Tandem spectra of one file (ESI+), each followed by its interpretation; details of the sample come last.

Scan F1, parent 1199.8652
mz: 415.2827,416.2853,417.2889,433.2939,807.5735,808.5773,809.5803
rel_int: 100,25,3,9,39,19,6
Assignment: No annotation. It comes off at 6.0 min.

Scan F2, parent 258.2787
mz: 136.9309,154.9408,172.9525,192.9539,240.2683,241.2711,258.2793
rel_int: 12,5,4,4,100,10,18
ion: -,-,-,-,C16H34N+,-,C16H36NO+ (precursor)
Assignment: Ion C16H36NO+, likely [M+H]+ of C16H35NO; structure open. Confidence 0.93. It comes off at 6.2 min.

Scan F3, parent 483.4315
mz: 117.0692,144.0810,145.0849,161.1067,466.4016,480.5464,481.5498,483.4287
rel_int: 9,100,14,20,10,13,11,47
ion: C9H9+,C10H10N+,-,C10H13N2+,C32H52NO+,-,-,C32H55N2O+ (precursor)
Assignment: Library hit: Tryptamide 482.4; C32H54N2O; [M+H]+; C(CCCCCCCCCCCC)CCCCCCCCC(=O)NCCc1c[nH]c2ccccc12. The spectrum does not place double bonds or branches. It comes off at 12.5 min.

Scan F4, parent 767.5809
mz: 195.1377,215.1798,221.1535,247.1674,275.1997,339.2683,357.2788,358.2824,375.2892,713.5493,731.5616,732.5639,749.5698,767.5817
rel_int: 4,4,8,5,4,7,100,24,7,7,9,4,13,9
ion: -,-,C14H21O2+,-,-,C24H35O+,C24H37O2+,-,C24H39O3+,C48H73O4+,C48H75O5+,-,C48H77O6+,C48H79O7+ (precursor)
Assignment: The ion is C48H79O7+. Confidence 1.00. It comes off at 10.8 min.

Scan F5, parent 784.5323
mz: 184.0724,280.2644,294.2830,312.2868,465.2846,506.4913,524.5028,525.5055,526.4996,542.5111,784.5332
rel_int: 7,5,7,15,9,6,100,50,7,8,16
ion: C5H15NO4P+,C18H34NO+,-,-,-,C33H64NO2+,C33H66NO3+,-,C36H64NO+,C33H68NO4+,C39H79NO12P+ (precursor)
Assignment: Ion C39H79NO12P+, likely [M+H]+ of C39H78NO12P; structure open. Confidence 0.94. It comes off at 10.4 min.

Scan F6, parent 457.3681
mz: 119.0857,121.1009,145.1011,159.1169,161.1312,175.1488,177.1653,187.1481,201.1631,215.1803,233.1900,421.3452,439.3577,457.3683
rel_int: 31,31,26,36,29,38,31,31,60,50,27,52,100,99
ion: C9H11+,C9H13+,C11H13+,C12H15+,-,C13H19+,-,C14H19+,C15H21+,C16H23+,C16H25O+,C30H45O+,C30H47O2+,C30H49O3+ (precursor)
Assignment: The ion is C30H49O3+. Confidence 1.00. It comes off at 8.5 min.

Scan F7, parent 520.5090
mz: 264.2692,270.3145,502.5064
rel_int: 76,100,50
ion: C18H34N+,C18H40N+,-
Assignment: The ion is C34H66NO2+. Confidence 0.92. It comes off at 10.4 min.

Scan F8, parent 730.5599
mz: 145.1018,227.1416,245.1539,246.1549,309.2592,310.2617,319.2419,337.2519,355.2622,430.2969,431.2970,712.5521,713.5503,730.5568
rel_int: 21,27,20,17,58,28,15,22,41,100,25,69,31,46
ion: C11H13+,-,C16H21O2+,-,C23H33+,-,C24H31+,C24H33O+,C24H35O2+,C26H40NO4+,-,C44H74NO6+,-,C44H76NO7+ (precursor)
Assignment: Ion C44H76NO7+, likely [M+H]+ of C44H75NO7; structure open. Likely class: Steroids and steroid derivatives. Confidence 0.92. It comes off at 10.9 min.
Candidates for C44H75NO7 [M+H]+, with the chance of each: CCCCCCC(O)CCCCCCCCCCC(=O)OC1CCC2(C)C(CCC3C2CC(=O)C2(C)C(C(C)CCC(=O)NCC(=O)O)CCC32)C1 (in silico), p=22% | none of these, p=78%

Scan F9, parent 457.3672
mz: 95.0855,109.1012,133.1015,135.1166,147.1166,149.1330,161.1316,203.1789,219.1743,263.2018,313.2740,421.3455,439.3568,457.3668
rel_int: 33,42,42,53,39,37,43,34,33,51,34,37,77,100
ion: C7H11+,C8H13+,C10H13+,C10H15+,C11H15+,C11H17+,C12H17+,C15H23+,C15H23O+,C17H27O2+,-,-,C30H47O2+,C30H49O3+ (precursor)
Assignment: Level 3: related to the [M+H]+ ion of Soyaspongenol C, CC1(C)C=CC2(C)CCC3(C)C(=CCC4C5(C)CCC(O)C(C)(CO)C5CCC43C)C2C1, with +O (+15.9949 Da). Likely C30H48O3, observed as [M+H]+. The scaffold is a hypothesis. It comes off at 6.8 min.

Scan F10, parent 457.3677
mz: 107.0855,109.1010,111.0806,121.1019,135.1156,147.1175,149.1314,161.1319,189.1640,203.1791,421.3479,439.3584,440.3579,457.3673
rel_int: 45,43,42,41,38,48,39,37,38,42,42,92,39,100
ion: C8H11+,C8H13+,C7H11O+,C9H13+,-,C11H15+,C11H17+,C12H17+,C14H21+,C15H23+,C30H45O+,C30H47O2+,-,C30H49O3+ (precursor)
Assignment: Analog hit: 2a-Acetoxy-3,22-stictandione | CC(=O)OC1CC2(C)C(CCC3(C)C2CCC2C4(C)CCC(C)(C)C(=O)C4CCC23C)C(C)(C)C1=O | [M+H]+ | delta -42.0106 | -C2H2O. So [M+H]+ of C30H48O3. The link is tentative. It comes off at 6.0 min.

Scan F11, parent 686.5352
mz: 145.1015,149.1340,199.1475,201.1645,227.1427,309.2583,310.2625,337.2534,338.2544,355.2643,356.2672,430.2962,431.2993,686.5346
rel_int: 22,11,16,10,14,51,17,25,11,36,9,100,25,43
ion: C11H13+,-,C15H19+,C15H21+,C16H19O+,C23H33+,-,C24H33O+,-,C24H35O2+,-,C26H40NO4+,-,C42H72NO6+ (precursor)
Assignment: Ion C42H72NO6+, likely [M+H]+ of C42H71NO6; structure open. Confidence 0.95. It comes off at 12.6 min.
Candidates for C42H71NO6 [M+H]+, with the chance of each: CCCCCCCCCCCCCCCC(=O)OC1CCC2(C)C(CCC3C2CC(=O)C2(C)C(C(C)CCC(=O)NCC(=O)O)CCC32)C1 (in silico), p=18% | none of these, p=82%

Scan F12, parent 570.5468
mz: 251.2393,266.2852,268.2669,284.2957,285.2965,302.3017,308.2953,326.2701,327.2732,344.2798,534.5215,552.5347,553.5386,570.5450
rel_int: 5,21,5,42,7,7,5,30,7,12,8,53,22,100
ion: -,C18H36N+,-,C18H38NO+,-,-,C20H38NO+,-,-,C19H38NO4+,C35H68NO2+,C35H70NO3+,-,C35H72NO4+ (precursor)
Assignment: Ion C35H72NO4+, likely [M+H]+ of C35H71NO4; structure open. Confidence 0.97. It comes off at 13.3 min.

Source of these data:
Organism: Homo sapiens
Mass spectrometer: maXis
Study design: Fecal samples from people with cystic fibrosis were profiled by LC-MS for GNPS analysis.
Sample metadata: material: feces; clinical group: cystic fibrosis
Title: CF Fecal study
Tags: cystic fibrosis, fecal
